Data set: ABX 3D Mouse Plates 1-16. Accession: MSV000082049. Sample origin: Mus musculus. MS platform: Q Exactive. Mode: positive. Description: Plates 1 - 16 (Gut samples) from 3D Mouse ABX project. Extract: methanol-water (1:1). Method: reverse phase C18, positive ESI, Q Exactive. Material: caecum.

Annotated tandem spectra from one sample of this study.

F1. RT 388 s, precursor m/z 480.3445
Masse 60.0812, Int. 7 C3H10N+
Masse 71.0733, Int. 2
Masse 86.0965, Int. 45 C5H12N+
Masse 104.1070, Int. 100 C5H14NO+
Masse 124.9999, Int. 30 C2H6O4P+
Masse 181.0262, Int. 20 C5H10O5P+
Masse 184.0734, Int. 36 C5H15NO4P+
Masse 240.0997, Int. 14 C8H19NO5P+
Masse 480.3451, Int. 58 C24H51NO6P+ (precursor)
Interpretation: Ion formula C24H51NO6P+; adduct and structure open. Likely class: Glycerophospholipids. Estimated probability 1.00.

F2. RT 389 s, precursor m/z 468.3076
Masse 57.0703, Int. 8 C4H9+
Masse 62.0605, Int. 55 C2H8NO+
Masse 71.0859, Int. 11 C5H11+
Masse 81.0701, Int. 8 C6H9+
Masse 83.0856, Int. 7 C6H11+
Masse 95.0853, Int. 8 C7H11+
Masse 98.9839, Int. 8 H4O4P+
Masse 104.1070, Int. 9 C5H14NO+
Masse 155.0099, Int. 9 C3H8O5P+
Masse 184.0747, Int. 7
Masse 293.3046, Int. 11
Masse 327.2892, Int. 100 C20H39O3+ (loss of C2H8NO4P)
Masse 436.9734, Int. 7
Masse 443.9743, Int. 8
Interpretation: Ion formula C22H47NO7P+; adduct and structure open. Estimated probability 1.00.

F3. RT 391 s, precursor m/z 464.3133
Masse 67.0546, Int. 8 C5H7+
Masse 69.0702, Int. 6 C5H9+
Masse 81.0701, Int. 10 C6H9+
Masse 84.0809, Int. 11 C5H10N+
Masse 95.0856, Int. 10 C7H11+
Masse 98.9842, Int. 6 H4O4P+
Masse 155.0105, Int. 7 C3H8O5P+
Masse 292.2997, Int. 100 C20H38N+ (loss of C3H9O6P)
Masse 293.3029, Int. 8
Masse 310.3102, Int. 64 C20H40NO+ (loss of C3H7O5P)
Masse 311.3132, Int. 6
Masse 390.2773, Int. 8 C20H41NO4P+ (loss of C3H6O2)
Masse 446.3032, Int. 27 C23H45NO5P+ (loss of H2O)
Masse 464.3138, Int. 27 C23H47NO6P+ (precursor)
Interpretation: Ion C23H47NO6P+, likely [M+H]+ of C23H46NO6P; structure open. Estimated probability 0.98.
Possible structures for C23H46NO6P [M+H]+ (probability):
  CCCCCC=CCC=CCCCCCCCCNCCOP(=O)(O)OCC(O)CO (in silico), p=0.13
  none of these, p=0.87

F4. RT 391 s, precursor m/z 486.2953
Masse 120.9662, Int. 9
Masse 145.9978, Int. 8 C2H6NNaO3P+
Masse 176.9923, Int. 49 C3H7NaO5P+
Masse 195.0029, Int. 7 C3H9NaO6P+
Masse 363.2888, Int. 4
Masse 425.2418, Int. 8 C21H39NaO5P+ (loss of C2H7NO)
Masse 443.2534, Int. 100 C21H41NaO6P+ (loss of C2H5N)
Masse 444.2567, Int. 9
Masse 486.2961, Int. 14 C23H46NNaO6P+ (precursor)
Interpretation: [M+Na]+ of LPE O-18:2, C23H46NO6P. Estimated probability 0.90.

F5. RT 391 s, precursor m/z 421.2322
Masse 98.9841, Int. 1
Masse 141.0888, Int. 1
Masse 146.9818, Int. 41 C2H5NaO4P+
Masse 155.0101, Int. 3
Masse 203.0442, Int. 6 C6H13NaO4P+
Masse 221.0552, Int. 14 C6H15NaO5P+
Masse 321.1438, Int. 32 C12H27NaO6P+ (loss of C6H12O)
Masse 322.1485, Int. 1
Masse 421.2327, Int. 100 C18H39NaO7P+ (precursor)
Interpretation: Ion C18H39NaO7P+, likely [M+Na]+ of C18H39O7P; structure open. Estimated probability 1.00.
Possible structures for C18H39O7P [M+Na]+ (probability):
  Tri(butoxyethyl)phosphate, CCCCOCCOP(=O)(OCCOCCCC)OCCOCCCC, p=0.17
  none of these, p=0.83

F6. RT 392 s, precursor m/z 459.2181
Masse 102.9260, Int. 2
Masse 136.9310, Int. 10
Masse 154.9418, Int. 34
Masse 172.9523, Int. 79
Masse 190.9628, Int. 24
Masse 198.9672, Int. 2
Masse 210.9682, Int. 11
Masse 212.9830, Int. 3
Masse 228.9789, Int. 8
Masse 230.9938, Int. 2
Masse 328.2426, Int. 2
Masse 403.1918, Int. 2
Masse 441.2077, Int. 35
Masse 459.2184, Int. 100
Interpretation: Not annotated.

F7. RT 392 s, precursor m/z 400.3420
Masse 55.0548, Int. 3
Masse 57.0704, Int. 10 C4H9+
Masse 60.0812, Int. 12 C3H10N+
Masse 83.0858, Int. 3
Masse 85.0285, Int. 100 C4H5O2+
Masse 101.0963, Int. 4
Masse 144.1020, Int. 3
Masse 199.0730, Int. 7
Masse 239.2369, Int. 2
Masse 341.2686, Int. 5 C20H37O4+ (loss of C3H9N)
Masse 400.3426, Int. 37 C23H46NO4+ (precursor)
Interpretation: Ion formula C23H46NO4+; adduct and structure open. Estimated probability 1.00.

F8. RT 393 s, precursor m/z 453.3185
Masse 115.0367, Int. 41 C3H8NaO3+
Masse 280.2993, Int. 1
Masse 298.3099, Int. 1
Masse 361.2716, Int. 4 C21H38NaO3+ (loss of C3H8O3)
Masse 453.3190, Int. 100 C24H46NaO6+ (precursor)
Interpretation: Ion C24H46NaO6+, likely [M+Na]+ of C24H46O6; structure open. Estimated probability 0.96.

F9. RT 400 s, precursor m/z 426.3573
Masse 60.0812, Int. 13 C3H10N+
Masse 85.0286, Int. 100 C4H5O2+
Masse 247.2196, Int. 2
Masse 367.2826, Int. 2
Masse 426.3576, Int. 35 C25H48NO4+ (precursor)
Interpretation: Level 3: CAR 18:1 | C25H47NO4 | [M+H]+. Double-bond position and branching are not determined.

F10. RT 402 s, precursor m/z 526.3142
Masse 57.0704, Int. 21 C4H9+
Masse 67.0545, Int. 3
Masse 69.0703, Int. 5 C5H9+
Masse 71.0858, Int. 23 C5H11+
Masse 81.0701, Int. 4 C6H9+
Masse 83.0858, Int. 8 C6H11+
Masse 85.1015, Int. 12 C6H13+
Masse 88.0396, Int. 9 C3H6NO2+
Masse 95.0858, Int. 9 C7H11+
Masse 97.1015, Int. 3
Masse 109.1012, Int. 4 C8H13+
Masse 184.0735, Int. 4
Masse 341.3059, Int. 100 C21H41O3+ (loss of C3H8NO6P)
Masse 342.3101, Int. 11
Interpretation: Ion formula C24H49NO9P+; adduct and structure open. Estimated probability 1.00.

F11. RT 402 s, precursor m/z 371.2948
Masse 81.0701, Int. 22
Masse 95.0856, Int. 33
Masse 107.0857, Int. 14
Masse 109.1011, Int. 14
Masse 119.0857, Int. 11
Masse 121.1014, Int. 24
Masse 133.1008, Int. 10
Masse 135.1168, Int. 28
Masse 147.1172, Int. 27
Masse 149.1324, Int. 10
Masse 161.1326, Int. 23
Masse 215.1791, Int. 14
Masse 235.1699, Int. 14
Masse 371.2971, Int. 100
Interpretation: Unassigned.

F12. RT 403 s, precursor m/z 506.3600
Masse 60.0207, Int. 5
Masse 60.0813, Int. 6 C3H10N+
Masse 86.0965, Int. 53 C5H12N+
Masse 94.8638, Int. 4
Masse 101.0443, Int. 5
Masse 104.1071, Int. 100 C5H14NO+
Masse 111.0669, Int. 6
Masse 124.9998, Int. 34 C2H6O4P+
Masse 154.9821, Int. 6
Masse 181.0264, Int. 23 C5H10O5P+
Masse 184.0737, Int. 37 C5H15NO4P+
Masse 240.0998, Int. 9 C8H19NO5P+
Masse 506.3613, Int. 50 C26H53NO6P+ (precursor)
Interpretation: [M+H]+ of LPC O-18:2, C26H52NO6P. Estimated probability 0.92.

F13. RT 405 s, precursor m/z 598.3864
Masse 58.0354, Int. 3
Masse 60.0813, Int. 5 C3H10N+
Masse 86.0967, Int. 29 C5H12N+
Masse 104.1071, Int. 88 C5H14NO+
Masse 125.0000, Int. 5 C2H6O4P+
Masse 184.0735, Int. 100 C5H15NO4P+
Masse 592.3634, Int. 3
Masse 598.3903, Int. 3 C32H57NO7P+ (precursor)
Interpretation: Level 3: LPC 24:5 | C32H56NO7P | [M+H]+.

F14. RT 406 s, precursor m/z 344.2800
Masse 57.0704, Int. 4 C4H9+
Masse 69.0703, Int. 9 C5H9+
Masse 76.0396, Int. 100 C2H6NO2+
Masse 81.0700, Int. 8 C6H9+
Masse 83.0856, Int. 9 C6H11+
Masse 85.1015, Int. 3
Masse 95.0857, Int. 9 C7H11+
Masse 97.1013, Int. 11 C7H13+
Masse 109.1012, Int. 4 C8H13+
Masse 121.1013, Int. 10 C9H13+
Masse 123.0443, Int. 8 C7H7O2+
Masse 135.1172, Int. 5 C10H15+
Masse 233.2270, Int. 3
Masse 326.2708, Int. 11
Interpretation: Ion formula C19H38NO4+; adduct and structure open. Estimated probability 1.00.

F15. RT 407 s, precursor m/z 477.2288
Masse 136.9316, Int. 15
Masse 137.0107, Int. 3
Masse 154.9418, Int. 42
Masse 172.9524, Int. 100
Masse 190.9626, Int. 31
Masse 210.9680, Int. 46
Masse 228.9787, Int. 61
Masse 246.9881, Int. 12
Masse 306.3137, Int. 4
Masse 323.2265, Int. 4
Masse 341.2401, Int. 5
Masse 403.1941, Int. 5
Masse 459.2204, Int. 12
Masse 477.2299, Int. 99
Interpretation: Unassigned.

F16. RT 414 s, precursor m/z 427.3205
Masse 81.0701, Int. 7 C6H9+
Masse 85.0286, Int. 3
Masse 95.0857, Int. 4
Masse 107.0859, Int. 6 C8H11+
Masse 109.1014, Int. 8 C8H13+
Masse 135.1168, Int. 9 C10H15+
Masse 149.1332, Int. 3
Masse 151.0756, Int. 100 C9H11O2+
Masse 152.0788, Int. 4
Masse 177.0911, Int. 13 C11H13O2+
Masse 191.1068, Int. 43 C12H15O2+
Masse 203.1071, Int. 3
Masse 203.1799, Int. 6 C15H23+
Masse 205.1222, Int. 21 C13H17O2+
Interpretation: Ion formula C28H43O3+; adduct and structure open. Estimated probability 1.00.
Possible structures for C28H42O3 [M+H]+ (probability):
  13'-Hydroxy-gamma-tocotrienol, CC(=CCCC(C)=CCCC(C)=CCCC1(C)CCc2cc(O)c(C)c(C)c2O1)CO, p=0.13
  CC(=CCCC1(C)CCc2cc(O)c(C)c(C)c2O1)CCC=C(C)CCC(=O)C(C)C (in silico), p=0.03
  none of these, p=0.84

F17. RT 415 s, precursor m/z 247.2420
Masse 67.0546, Int. 20 C5H7+ (loss of C13H24)
Masse 79.0545, Int. 16 C6H7+ (loss of C12H24)
Masse 81.0701, Int. 34 C6H9+ (loss of C12H22)
Masse 93.0700, Int. 34 C7H9+ (loss of C11H22)
Masse 95.0856, Int. 36 C7H11+ (loss of C11H20)
Masse 107.0856, Int. 36 C8H11+ (loss of C10H20)
Masse 109.1013, Int. 24 C8H13+ (loss of C10H18)
Masse 121.1013, Int. 56 C9H13+ (loss of C9H18)
Masse 124.0870, Int. 17
Masse 135.1169, Int. 57 C10H15+ (loss of C8H16)
Masse 149.1326, Int. 37 C11H17+ (loss of C7H14)
Masse 163.1483, Int. 28 C12H19+ (loss of C6H12)
Masse 177.1641, Int. 17 C13H21+ (loss of C5H10)
Masse 247.2422, Int. 100 C18H31+ (precursor)
Interpretation: Ion formula C18H31+; adduct and structure open. Estimated probability 1.00.

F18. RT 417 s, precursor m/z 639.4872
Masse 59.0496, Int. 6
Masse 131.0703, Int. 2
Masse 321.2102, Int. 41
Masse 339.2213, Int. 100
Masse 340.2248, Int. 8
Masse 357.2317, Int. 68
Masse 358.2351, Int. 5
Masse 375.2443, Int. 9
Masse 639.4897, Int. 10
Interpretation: Unassigned.

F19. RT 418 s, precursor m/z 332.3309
Masse 58.0657, Int. 17 C3H8N+
Masse 91.0543, Int. 54 C7H7+
Masse 92.0577, Int. 2
Masse 240.2689, Int. 27 C16H34N+ (loss of C7H8)
Masse 241.2719, Int. 2
Masse 332.3314, Int. 100 C23H42N+ (precursor)
Interpretation: Benzyl-dimethyl-tetradecylammonium, CCCCCCCCCCCCCC[N+](C)(C)Cc1ccccc1 or a close isomer (C23H42N, [M]+). Estimated probability 0.97.
Possible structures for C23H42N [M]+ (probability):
  Benzyl-dimethyl-tetradecylammonium, CCCCCCCCCCCCCC[N+](C)(C)Cc1ccccc1, p=0.97
  none of these, p=0.03

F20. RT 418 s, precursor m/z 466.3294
Masse 57.0704, Int. 2
Masse 58.0656, Int. 3
Masse 69.0702, Int. 3
Masse 83.0858, Int. 3
Masse 84.0809, Int. 12 C5H10N+
Masse 98.9842, Int. 3
Masse 155.0105, Int. 8 C3H8O5P+
Masse 294.3154, Int. 100 C20H40N+ (loss of C3H9O6P)
Masse 295.3185, Int. 10
Masse 312.3259, Int. 44 C20H42NO+ (loss of C3H7O5P)
Masse 313.3292, Int. 4
Masse 392.2927, Int. 5 C20H43NO4P+ (loss of C3H6O2)
Masse 448.3188, Int. 17 C23H47NO5P+ (loss of H2O)
Masse 466.3300, Int. 16 C23H49NO6P+ (precursor)
Interpretation: Ion C23H49NO6P+, likely [M+H]+ of C23H48NO6P; structure open. Estimated probability 0.97.

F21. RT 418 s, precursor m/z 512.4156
Masse 89.0599, Int. 100 C4H9O2+
Masse 133.0860, Int. 73 C6H13O3+
Masse 177.1124, Int. 16 C8H17O4+
Masse 283.1754, Int. 3
Masse 327.2018, Int. 23 C14H31O8+ (loss of C12H27N)
Masse 328.2063, Int. 3
Interpretation: Ion C26H58NO8+, likely [M+NH4]+ of C26H54O8; structure open. Estimated probability 0.96.
Possible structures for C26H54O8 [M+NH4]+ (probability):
  Dodecylheptaglycol, CCCCCCCCCCCCOCCOCCOCCOCCOCCOCCOCCO, p=0.30
  CCCCCCCCCCC(C)OCCOCCOCCOCCOCCOCCOCCO (in silico), p=0.05
  none of these, p=0.65

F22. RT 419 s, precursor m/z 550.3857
Masse 60.0812, Int. 8 C3H10N+
Masse 86.0967, Int. 23 C5H12N+
Masse 104.1071, Int. 78 C5H14NO+
Masse 125.0001, Int. 9 C2H6O4P+
Masse 184.0735, Int. 100 C5H15NO4P+
Masse 185.0772, Int. 2
Masse 197.9839, Int. 2
Masse 461.2362, Int. 3
Masse 504.2758, Int. 2
Masse 532.3775, Int. 2
Masse 550.3861, Int. 6 C28H57NO7P+ (precursor)
Interpretation: Level 3: LPC 20:1 | C28H56NO7P | [M+H]+.

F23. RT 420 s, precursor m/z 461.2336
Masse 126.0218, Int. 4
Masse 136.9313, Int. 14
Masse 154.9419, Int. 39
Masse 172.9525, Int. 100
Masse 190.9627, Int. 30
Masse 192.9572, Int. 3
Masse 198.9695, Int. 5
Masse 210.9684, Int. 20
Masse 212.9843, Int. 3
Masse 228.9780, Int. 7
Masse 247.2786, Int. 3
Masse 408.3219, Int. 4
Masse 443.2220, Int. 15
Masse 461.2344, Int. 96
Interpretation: Unknown.

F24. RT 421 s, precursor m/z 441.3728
Masse 81.0701, Int. 34 C6H9+
Masse 95.0857, Int. 100 C7H11+
Masse 107.0857, Int. 41 C8H11+
Masse 109.1014, Int. 60 C8H13+
Masse 119.0858, Int. 28 C9H11+
Masse 121.1013, Int. 34 C9H13+
Masse 135.1171, Int. 36 C10H15+
Masse 149.1325, Int. 31 C11H17+
Masse 175.1487, Int. 27 C13H19+
Masse 177.1646, Int. 27 C13H21+
Masse 203.1804, Int. 34 C15H23+
Masse 215.1810, Int. 25
Masse 423.3618, Int. 25 C30H47O+ (loss of H2O)
Masse 441.3738, Int. 39 C30H49O2+ (precursor)
Interpretation: Ion formula C30H49O2+; adduct and structure open. Likely class: Prenol lipids. Estimated probability 1.00.

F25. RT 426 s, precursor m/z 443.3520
Masse 69.0701, Int. 7 C5H9+
Masse 81.0700, Int. 22 C6H9+
Masse 95.0857, Int. 24 C7H11+
Masse 109.1014, Int. 8 C8H13+
Masse 121.1008, Int. 5 C9H13+
Masse 123.0443, Int. 100 C7H7O2+
Masse 123.1168, Int. 6 C9H15+
Masse 133.1012, Int. 6 C10H13+
Masse 136.0757, Int. 9
Masse 149.0970, Int. 7 C10H13O+
Masse 163.1115, Int. 5 C11H15O+
Masse 165.0913, Int. 90 C10H13O2+
Masse 171.0245, Int. 5
Masse 177.0914, Int. 10 C11H13O2+
Interpretation: Best ion formula, uncertain: C29H47O3+. Estimated probability 0.59.

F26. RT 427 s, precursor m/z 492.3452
Masse 69.0704, Int. 6 C5H9+
Masse 83.0856, Int. 6 C6H11+
Masse 84.0810, Int. 6 C5H10N+
Masse 95.0857, Int. 7 C7H11+
Masse 98.9842, Int. 6 H4O4P+
Masse 155.0104, Int. 19 C3H8O5P+
Masse 195.0907, Int. 5
Masse 281.0759, Int. 6
Masse 320.3316, Int. 100 C22H42N+ (loss of C3H9O6P)
Masse 321.3352, Int. 9
Masse 338.3427, Int. 54 C22H44NO+ (loss of C3H7O5P)
Masse 412.3438, Int. 6
Masse 474.3338, Int. 29 C25H49NO5P+ (loss of H2O)
Masse 492.3455, Int. 27 C25H51NO6P+ (precursor)
Interpretation: [M+H]+ of LPE O-20:2, C25H50NO6P. Estimated probability 0.92.

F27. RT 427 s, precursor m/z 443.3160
Masse 81.0699, Int. 6 C6H9+
Masse 83.0856, Int. 5 C6H11+
Masse 95.0860, Int. 5 C7H11+
Masse 109.1013, Int. 4 C8H13+
Masse 111.0440, Int. 4 C6H7O2+
Masse 113.9185, Int. 3
Masse 123.0441, Int. 100 C7H7O2+
Masse 165.0914, Int. 46 C10H13O2+
Masse 187.8210, Int. 3
Masse 203.1047, Int. 3
Masse 205.1218, Int. 5 C13H17O2+
Masse 229.1557, Int. 3
Masse 259.9970, Int. 3
Masse 443.3167, Int. 58 C28H43O4+ (precursor)
Interpretation: Ion C28H43O4+, likely [M+H]+ of C28H42O4; structure open. Estimated probability 0.92.
Possible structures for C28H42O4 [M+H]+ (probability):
  5-[16-(3,5-dihydroxyphenyl)hexadecyl]benzene-1,3-diol, Oc1cc(O)cc(CCCCCCCCCCCCCCCCc2cc(O)cc(O)c2)c1 (in silico), p=0.20
  none of these, p=0.80

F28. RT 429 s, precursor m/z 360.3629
Masse 58.0657, Int. 9 C3H8N+
Masse 91.0543, Int. 61 C7H7+
Masse 107.0381, Int. 5
Masse 109.0775, Int. 4
Masse 136.1125, Int. 34 C9H14N+
Masse 254.0197, Int. 5
Masse 268.2995, Int. 16 C18H38N+ (loss of C7H8)
Masse 356.3784, Int. 5
Masse 360.3632, Int. 100 C25H46N+ (precursor)
Interpretation: Ion formula C25H46N+; adduct and structure open. Estimated probability 1.00.

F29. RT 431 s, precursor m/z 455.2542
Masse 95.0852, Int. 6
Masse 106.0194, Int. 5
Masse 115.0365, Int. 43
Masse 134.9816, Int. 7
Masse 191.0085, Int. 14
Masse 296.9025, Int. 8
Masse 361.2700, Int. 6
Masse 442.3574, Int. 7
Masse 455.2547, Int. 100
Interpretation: Unassigned.

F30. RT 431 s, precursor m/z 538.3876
Masse 58.8921, Int. 3
Masse 86.0966, Int. 22 C5H12N+
Masse 104.1071, Int. 91 C5H14NO+
Masse 153.8558, Int. 4
Masse 184.0734, Int. 100 C5H15NO4P+
Masse 291.9694, Int. 5
Interpretation: Level 3: LPC 19:0 | C27H56NO7P | [M+H]+.

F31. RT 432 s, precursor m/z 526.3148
Masse 57.0703, Int. 14
Masse 60.0450, Int. 10
Masse 71.0859, Int. 11
Masse 88.0395, Int. 61
Masse 95.0855, Int. 10 C7H11+
Masse 97.1013, Int. 4 C7H13+
Masse 98.9845, Int. 9 H4O4P+
Masse 104.1071, Int. 13 C5H14NO+
Masse 106.0501, Int. 36 C3H8NO3+
Masse 155.0106, Int. 37 C3H8O5P+
Masse 184.0735, Int. 10 C5H15NO4P+
Masse 341.3056, Int. 100 C21H41O3+ (loss of C3H8NO6P)
Masse 342.3098, Int. 5
Masse 421.2723, Int. 9 C21H42O6P+ (loss of C3H7NO3)
Interpretation: C24H48NO9P, [M+H]+: LPS 18:0 or an isomer (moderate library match).

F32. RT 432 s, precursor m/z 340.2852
Masse 60.0449, Int. 41 C2H6NO+
Masse 69.0703, Int. 13 C5H9+
Masse 81.0699, Int. 13 C6H9+
Masse 83.0857, Int. 21 C6H11+
Masse 95.0855, Int. 16 C7H11+
Masse 97.1016, Int. 13 C7H13+
Masse 105.0694, Int. 4 C8H9+
Masse 109.1012, Int. 4 C8H13+
Masse 121.1012, Int. 4 C9H13+
Masse 142.1592, Int. 7 C9H20N+ (loss of C11H18O3)
Masse 245.2276, Int. 4
Masse 280.2638, Int. 15 C18H34NO+ (loss of C2H4O2)
Masse 298.2744, Int. 25 C18H36NO2+ (loss of C2H2O)
Masse 340.2850, Int. 100 C20H38NO3+ (precursor)
Interpretation: Ion formula C20H38NO3+; adduct and structure open. Estimated probability 1.00.

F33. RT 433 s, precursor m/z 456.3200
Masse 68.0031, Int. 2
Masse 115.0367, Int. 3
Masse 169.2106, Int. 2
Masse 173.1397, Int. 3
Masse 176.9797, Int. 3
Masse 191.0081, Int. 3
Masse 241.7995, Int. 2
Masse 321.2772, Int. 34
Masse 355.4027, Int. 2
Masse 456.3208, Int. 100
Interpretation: Unknown.
